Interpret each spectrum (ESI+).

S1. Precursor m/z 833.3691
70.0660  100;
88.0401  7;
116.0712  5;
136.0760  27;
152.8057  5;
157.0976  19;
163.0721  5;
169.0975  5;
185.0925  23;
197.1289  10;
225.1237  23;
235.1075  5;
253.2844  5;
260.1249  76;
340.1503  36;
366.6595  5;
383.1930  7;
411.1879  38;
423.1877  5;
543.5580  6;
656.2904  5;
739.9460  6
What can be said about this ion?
Ion C37H53N8O14+, likely [M+H]+ of C37H52N8O14; structure open. Likely class: Polypeptides. Estimated probability 0.94. Retention time: 8.0 min.
Fragment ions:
- 656.2904 C27H42N7O12+
- 340.1503 C13H20N6O5+•
- 260.1249 C10H18N3O5+
- 225.1237 C11H17N2O3+
- 197.1289 C10H17N2O2+
- 185.0925 C8H13N2O3+
- 169.0975 C8H13N2O2+
- 163.0721 C5H11N2O4+
- 157.0976 C7H13N2O2+
- 136.0760 C8H10NO+
- 116.0712 C5H10NO2+
- 88.0401 C3H6NO2+
- 70.0660 C4H8N+
Ranked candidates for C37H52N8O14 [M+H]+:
- 0.09 CC(C)CC(NC(=O)C1CCC(=O)N1)C(=O)NC(CC(=O)O)C(=O)NC(C)C(=O)NC(Cc1ccc(O)cc1)C(=O)N1CCCC1C(=O)NC(CO)C(=O)NCC(=O)O (in silico)
- 0.03 CCC(C)C(NC(=O)C1CCC(=O)N1)C(=O)NC(CC(=O)O)C(=O)NC(C)C(=O)NC(Cc1ccc(O)cc1)C(=O)N1CCCC1C(=O)NC(CO)C(=O)NCC(=O)O (in silico)
- 0.88 other

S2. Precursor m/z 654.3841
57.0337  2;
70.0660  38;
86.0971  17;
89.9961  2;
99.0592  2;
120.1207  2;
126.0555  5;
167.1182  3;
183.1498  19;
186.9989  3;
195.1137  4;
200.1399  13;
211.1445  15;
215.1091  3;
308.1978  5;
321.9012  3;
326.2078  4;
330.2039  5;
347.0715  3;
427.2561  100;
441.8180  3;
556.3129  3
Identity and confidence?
Ion C30H52N7O9+, likely [M+H]+ of C30H51N7O9; structure open. Likely class: Polypeptides. Estimated probability 0.92. Retention time: 8.1 min.
Fragment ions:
- 427.2561 C20H35N4O6+
- 308.1978 C16H26N3O3+
- 211.1445 C11H19N2O2+
- 200.1399 C9H18N3O2+
- 195.1137 C10H15N2O2+
- 183.1498 C10H19N2O+
- 126.0555 C6H8NO2+
- 86.0971 C5H12N+
- 70.0660 C4H8N+
Ranked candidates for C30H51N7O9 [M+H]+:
- 0.52 CCC(C)C(NC(=O)C(N)CC(N)=O)C(=O)N1CCCC1C(=O)N1CCCC1C(=O)NC(CC(C)C)C(=O)NC(C(=O)O)C(C)O
- 0.06 CC(C)CC(NC(=O)C1CCCN1C(=O)C1CCCN1C(=O)C(CC(C)C)NC(=O)C(N)CC(N)=O)C(=O)NC(C(=O)O)C(C)O
- 0.03 CCC(C)C(NC(=O)C1CCCN1C(=O)C1CCCN1C(=O)C(NC(=O)C(N)CC(N)=O)C(C)CC)C(=O)NC(C(=O)O)C(C)O (in silico)
- 0.39 other

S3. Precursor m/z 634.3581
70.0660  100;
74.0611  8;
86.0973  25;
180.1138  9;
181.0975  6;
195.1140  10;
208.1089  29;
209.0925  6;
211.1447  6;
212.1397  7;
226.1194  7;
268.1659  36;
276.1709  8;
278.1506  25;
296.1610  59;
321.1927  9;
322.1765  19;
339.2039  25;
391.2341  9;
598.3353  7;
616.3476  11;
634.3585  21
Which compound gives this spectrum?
Ion C30H48N7O8+, likely [M+H]+ of C30H47N7O8; structure open. Estimated probability 0.96. Retention time: 8.2 min.
Fragment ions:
- 634.3585 precursor
- 616.3476 C30H46N7O7+
- 598.3353 C30H44N7O6+
- 391.2341 C19H35O8+
- 339.2039 C16H27N4O4+
- 322.1765 C16H24N3O4+
- 296.1610 C14H22N3O4+
- 278.1506 C14H20N3O3+
- 276.1709 C15H22N3O2+
- 268.1659 C13H22N3O3+
- 226.1194 C10H16N3O3+
- 212.1397 C10H18N3O2+
- 211.1447 C11H19N2O2+
- 209.0925 C10H13N2O3+
- 208.1089 C10H14N3O2+
- 195.1140 C10H15N2O2+
- 181.0975 C9H13N2O2+
- 180.1138 C9H14N3O+
- 86.0973 C5H12N+
- 74.0611 C3H8NO+
- 70.0660 C4H8N+

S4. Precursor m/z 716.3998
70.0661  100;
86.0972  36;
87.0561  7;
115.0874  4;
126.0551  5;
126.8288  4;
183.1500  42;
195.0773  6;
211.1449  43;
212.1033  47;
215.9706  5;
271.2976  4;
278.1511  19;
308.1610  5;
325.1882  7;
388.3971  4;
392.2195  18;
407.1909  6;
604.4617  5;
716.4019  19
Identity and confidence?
Ion C35H54N7O9+, likely [M+H]+ of C35H53N7O9; structure open. Estimated probability 0.97. Retention time: 8.2 min.
Fragment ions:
- 716.4019 precursor
- 407.1909 C14H27N6O8+
- 392.2195 C20H30N3O5+
- 325.1882 C15H25N4O4+
- 308.1610 C15H22N3O4+
- 278.1511 C14H20N3O3+
- 212.1033 C9H14N3O3+
- 211.1449 C11H19N2O2+
- 195.0773 C9H11N2O3+
- 183.1500 C10H19N2O+
- 126.0551 C6H8NO2+
- 115.0874 C5H11N2O+
- 87.0561 C3H7N2O+
- 86.0972 C5H12N+
- 70.0661 C4H8N+

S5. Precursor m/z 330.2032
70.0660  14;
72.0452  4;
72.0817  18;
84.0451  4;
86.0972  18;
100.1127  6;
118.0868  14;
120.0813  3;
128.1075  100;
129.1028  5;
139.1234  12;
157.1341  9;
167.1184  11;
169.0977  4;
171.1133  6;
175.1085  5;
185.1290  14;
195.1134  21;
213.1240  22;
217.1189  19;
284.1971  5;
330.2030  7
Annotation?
Ion C15H28N3O5+, likely [M+H]+ of C15H27N3O5; structure open. Estimated probability 0.85. Retention time: 8.6 min.
Fragment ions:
- 330.2030 precursor
- 284.1971 C14H26N3O3+
- 217.1189 C9H17N2O4+
- 213.1240 C10H17N2O3+
- 195.1134 C10H15N2O2+
- 185.1290 C9H17N2O2+
- 175.1085 C7H15N2O3+
- 171.1133 C8H15N2O2+
- 167.1184 C9H15N2O+
- 157.1341 C8H17N2O+
- 139.1234 C8H15N2+
- 129.1028 C6H13N2O+
- 128.1075 C7H14NO+
- 118.0868 C5H12NO2+
- 100.1127 C6H14N+
- 86.0972 C5H12N+
- 84.0451 C4H6NO+
- 72.0817 C4H10N+
- 72.0452 C3H6NO+
- 70.0660 C4H8N+

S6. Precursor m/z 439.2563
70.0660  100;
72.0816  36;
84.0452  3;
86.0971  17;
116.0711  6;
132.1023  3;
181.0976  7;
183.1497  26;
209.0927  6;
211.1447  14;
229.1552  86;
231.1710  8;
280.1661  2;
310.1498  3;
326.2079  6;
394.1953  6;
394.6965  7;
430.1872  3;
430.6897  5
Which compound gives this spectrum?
Ion C21H35N4O6+, likely [M+H]+ of C21H34N4O6; structure open. Estimated probability 0.96. Retention time: 8.7 min.
Fragment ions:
- 326.2079 C16H28N3O4+
- 231.1710 C11H23N2O3+
- 229.1552 C11H21N2O3+
- 211.1447 C11H19N2O2+
- 209.0927 C10H13N2O3+
- 183.1497 C10H19N2O+
- 181.0976 C9H13N2O2+
- 116.0711 C5H10NO2+
- 86.0971 C5H12N+
- 72.0816 C4H10N+
- 70.0660 C4H8N+

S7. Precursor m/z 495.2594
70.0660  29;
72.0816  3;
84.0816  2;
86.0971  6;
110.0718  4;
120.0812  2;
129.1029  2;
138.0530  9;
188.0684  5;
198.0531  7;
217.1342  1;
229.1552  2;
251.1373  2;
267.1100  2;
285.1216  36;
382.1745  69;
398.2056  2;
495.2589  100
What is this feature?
Ion C25H36N4NaO5+, likely [M+Na]+ of C25H36N4O5; structure open. Estimated probability 0.95. Retention time: 9.0 min.
Fragment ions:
- 495.2589 precursor
- 382.1745 C19H25N3NaO4+
- 285.1216 C14H18N2NaO3+
- 198.0531 C10H9NNaO2+
- 188.0684 C9H11NNaO2+
- 138.0530 C5H9NNaO2+
- 110.0718 C5H8N3+
- 86.0971 C5H12N+
- 70.0660 C4H8N+
Ranked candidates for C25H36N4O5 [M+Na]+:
- 0.17 CCC(C)C(NC(=O)C1CCCN1C(=O)C(Cc1ccccc1)NC(=O)C1CCCN1)C(=O)O (in silico)
- 0.05 CC(C)CC(NC(=O)C1CCCN1C(=O)C(Cc1ccccc1)NC(=O)C1CCCN1)C(=O)O (in silico)
- 0.78 other

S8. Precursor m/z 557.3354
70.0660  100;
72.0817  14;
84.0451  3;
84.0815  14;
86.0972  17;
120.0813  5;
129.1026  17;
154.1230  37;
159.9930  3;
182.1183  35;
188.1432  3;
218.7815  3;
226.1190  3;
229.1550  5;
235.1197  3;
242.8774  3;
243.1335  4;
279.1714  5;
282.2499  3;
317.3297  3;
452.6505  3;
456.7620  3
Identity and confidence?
Ion C30H45N4O6+, likely [M+H]+ of C30H44N4O6; structure open. Likely class: Polypeptides. Estimated probability 0.95. Retention time: 9.1 min.
Fragment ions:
- 279.1714 C15H23N2O3+
- 229.1550 C11H21N2O3+
- 182.1183 C10H16NO2+
- 154.1230 C9H16NO+
- 129.1026 C6H13N2O+
- 120.0813 C8H10N+
- 86.0972 C5H12N+
- 84.0815 C5H10N+
- 72.0817 C4H10N+
- 70.0660 C4H8N+

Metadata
Sample origin: Bacillus simplex
MS platform: Q Exactive
Study design: Soil bacterial isolates from a citizen-science antibiotic discovery project were grown and extracted for LC-MS/MS. The dataset was used to mine non-ribosomal peptides by matching spectra to genomes. Runs are one per strain plus blanks or controls, with no treatment groups.
Preparation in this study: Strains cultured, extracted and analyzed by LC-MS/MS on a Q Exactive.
Strain: TAGEM15-70-B13
Title: Tiny Earth JGI strains Batch 1
Keywords: Tiny Earth, JGI, Antibiotic Discovery
